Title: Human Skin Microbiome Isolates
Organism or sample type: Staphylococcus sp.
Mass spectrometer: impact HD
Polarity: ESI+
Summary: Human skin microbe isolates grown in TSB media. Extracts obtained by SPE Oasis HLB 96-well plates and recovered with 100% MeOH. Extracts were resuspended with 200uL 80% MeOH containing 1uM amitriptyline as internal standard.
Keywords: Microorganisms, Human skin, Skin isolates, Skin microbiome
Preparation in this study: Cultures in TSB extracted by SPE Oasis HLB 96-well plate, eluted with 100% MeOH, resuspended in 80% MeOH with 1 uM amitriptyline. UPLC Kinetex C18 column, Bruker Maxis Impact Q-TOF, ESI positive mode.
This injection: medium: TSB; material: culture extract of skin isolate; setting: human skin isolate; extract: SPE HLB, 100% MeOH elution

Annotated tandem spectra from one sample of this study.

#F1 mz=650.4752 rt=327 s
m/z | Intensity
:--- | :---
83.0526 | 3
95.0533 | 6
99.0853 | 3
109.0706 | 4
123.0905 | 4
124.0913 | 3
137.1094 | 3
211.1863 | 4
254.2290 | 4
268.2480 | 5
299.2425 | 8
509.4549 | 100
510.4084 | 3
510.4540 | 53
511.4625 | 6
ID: phosphatidylethanolamine; PE 29:0; C34H68NO8P; [M+H]+. Only the total of carbons and double bonds is known.
Fragment ions: 509.4549: C32H61O4+ loss of C2H8NO4P

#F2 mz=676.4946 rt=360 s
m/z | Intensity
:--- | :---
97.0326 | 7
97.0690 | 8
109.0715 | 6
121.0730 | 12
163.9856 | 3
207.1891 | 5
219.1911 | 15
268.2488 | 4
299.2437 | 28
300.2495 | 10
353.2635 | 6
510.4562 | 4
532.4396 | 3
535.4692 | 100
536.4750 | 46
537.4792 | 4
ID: phosphatidylethanolamine; PE 31:1; C36H70NO8P; [M+H]+. Sum composition; the individual chains are not resolved.

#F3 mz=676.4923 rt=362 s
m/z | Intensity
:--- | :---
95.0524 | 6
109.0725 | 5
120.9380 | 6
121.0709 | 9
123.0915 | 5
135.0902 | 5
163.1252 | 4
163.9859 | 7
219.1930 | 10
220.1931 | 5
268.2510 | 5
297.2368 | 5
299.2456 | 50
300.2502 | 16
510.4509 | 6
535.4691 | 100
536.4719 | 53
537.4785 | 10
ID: Lipid: PE 31:1 (C36H70NO8P, [M+H]+). Only the total of carbons and double bonds is known.
Fragment ions: 510.4509: C31H60NO4+ loss of C5H11O4P

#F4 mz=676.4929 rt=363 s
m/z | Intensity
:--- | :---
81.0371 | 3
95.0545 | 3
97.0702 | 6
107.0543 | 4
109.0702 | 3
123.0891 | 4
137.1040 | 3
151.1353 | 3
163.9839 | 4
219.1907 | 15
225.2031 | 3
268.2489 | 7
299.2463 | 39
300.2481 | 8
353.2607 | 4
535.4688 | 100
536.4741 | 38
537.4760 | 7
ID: Lipid: PE 31:1 (C36H70NO8P, [M+H]+).

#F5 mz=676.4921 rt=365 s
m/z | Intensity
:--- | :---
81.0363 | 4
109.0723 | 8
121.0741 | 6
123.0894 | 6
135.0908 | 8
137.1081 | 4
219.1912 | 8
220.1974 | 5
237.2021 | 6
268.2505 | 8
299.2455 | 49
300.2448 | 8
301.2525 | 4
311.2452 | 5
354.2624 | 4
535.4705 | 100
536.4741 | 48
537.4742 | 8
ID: Lipid: PE 31:1 (C36H70NO8P, [M+H]+). Sum composition; the individual chains are not resolved.
Fragment ions: 535.4705: C34H63O4+ loss of C2H8NO4P

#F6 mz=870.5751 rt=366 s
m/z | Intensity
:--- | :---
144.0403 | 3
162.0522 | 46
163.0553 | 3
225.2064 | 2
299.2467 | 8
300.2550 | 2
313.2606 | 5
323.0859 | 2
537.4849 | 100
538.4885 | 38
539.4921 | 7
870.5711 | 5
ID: Unassigned.

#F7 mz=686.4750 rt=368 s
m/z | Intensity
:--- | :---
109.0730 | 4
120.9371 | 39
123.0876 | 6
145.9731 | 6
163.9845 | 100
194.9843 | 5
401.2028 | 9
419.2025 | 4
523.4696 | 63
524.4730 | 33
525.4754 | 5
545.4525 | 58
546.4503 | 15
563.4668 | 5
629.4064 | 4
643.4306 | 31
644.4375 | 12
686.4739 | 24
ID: C35H70NNaO8P+; most likely C35H70NO8P as [M+Na]+. No structure assigned. Likely class: Glycerophospholipids. Confidence 0.94.
Fragment ions: 523.4696: C31H64NaO4+ loss of C4H6NO4P; 545.4525: C33H62NaO4+ loss of C2H8NO4P; 643.4306: C33H65NaO8P+ loss of C2H5N; 686.4739: C35H70NNaO8P+ (precursor)

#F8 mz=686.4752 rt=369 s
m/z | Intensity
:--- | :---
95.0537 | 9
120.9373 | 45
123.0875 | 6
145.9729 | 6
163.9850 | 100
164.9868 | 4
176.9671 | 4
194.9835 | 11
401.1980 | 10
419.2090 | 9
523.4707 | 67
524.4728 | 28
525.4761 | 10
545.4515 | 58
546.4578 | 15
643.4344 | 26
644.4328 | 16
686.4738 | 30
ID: C35H70NNaO8P+; most likely C35H70NO8P as [M+Na]+. No structure assigned. Likely class: Glycerophospholipids. Confidence 0.94.

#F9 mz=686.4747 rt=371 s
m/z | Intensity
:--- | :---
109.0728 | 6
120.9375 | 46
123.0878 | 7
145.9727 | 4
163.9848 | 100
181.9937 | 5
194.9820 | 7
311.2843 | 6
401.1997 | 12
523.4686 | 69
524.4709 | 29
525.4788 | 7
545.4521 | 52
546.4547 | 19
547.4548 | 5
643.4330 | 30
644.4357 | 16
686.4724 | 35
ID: C35H70NNaO8P+; most likely C35H70NO8P as [M+Na]+. No structure assigned. Likely class: Glycerophospholipids. Confidence 0.94.
Fragment ions: 523.4686: C31H64NaO4+ loss of C4H6NO4P; 545.4521: C33H62NaO4+ loss of C2H8NO4P; 643.4330: C33H65NaO8P+ loss of C2H5N; 686.4724: C35H70NNaO8P+ (precursor)

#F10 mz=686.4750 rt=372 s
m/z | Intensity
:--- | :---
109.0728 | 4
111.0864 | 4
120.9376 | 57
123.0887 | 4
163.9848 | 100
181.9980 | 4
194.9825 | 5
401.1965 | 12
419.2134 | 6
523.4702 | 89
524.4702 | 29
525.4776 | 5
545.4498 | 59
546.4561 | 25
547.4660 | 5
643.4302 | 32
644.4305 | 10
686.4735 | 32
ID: C35H70NNaO8P+; most likely C35H70NO8P as [M+Na]+. No structure assigned. Likely class: Glycerophospholipids. Confidence 0.95.
Fragment ions: 523.4702: C31H64NaO4+ loss of C4H6NO4P; 643.4302: C33H65NaO8P+ loss of C2H5N; 686.4735: C35H70NNaO8P+ (precursor)

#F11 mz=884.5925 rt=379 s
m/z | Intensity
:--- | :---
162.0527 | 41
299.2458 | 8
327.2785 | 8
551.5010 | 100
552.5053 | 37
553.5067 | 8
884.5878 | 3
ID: Not annotated.

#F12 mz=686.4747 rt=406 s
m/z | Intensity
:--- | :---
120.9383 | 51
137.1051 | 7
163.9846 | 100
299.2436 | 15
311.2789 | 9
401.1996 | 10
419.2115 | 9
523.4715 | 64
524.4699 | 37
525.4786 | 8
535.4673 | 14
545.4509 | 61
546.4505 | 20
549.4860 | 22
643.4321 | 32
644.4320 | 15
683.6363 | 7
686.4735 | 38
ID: C35H70NNaO8P+; most likely C35H70NO8P as [M+Na]+. No structure assigned. Likely class: Glycerophospholipids. Confidence 0.92.
Fragment ions: 549.4860: C33H66NaO4+ loss of C2H4NO4P; 643.4321: C33H65NaO8P+ loss of C2H5N; 686.4735: C35H70NNaO8P+ (precursor)
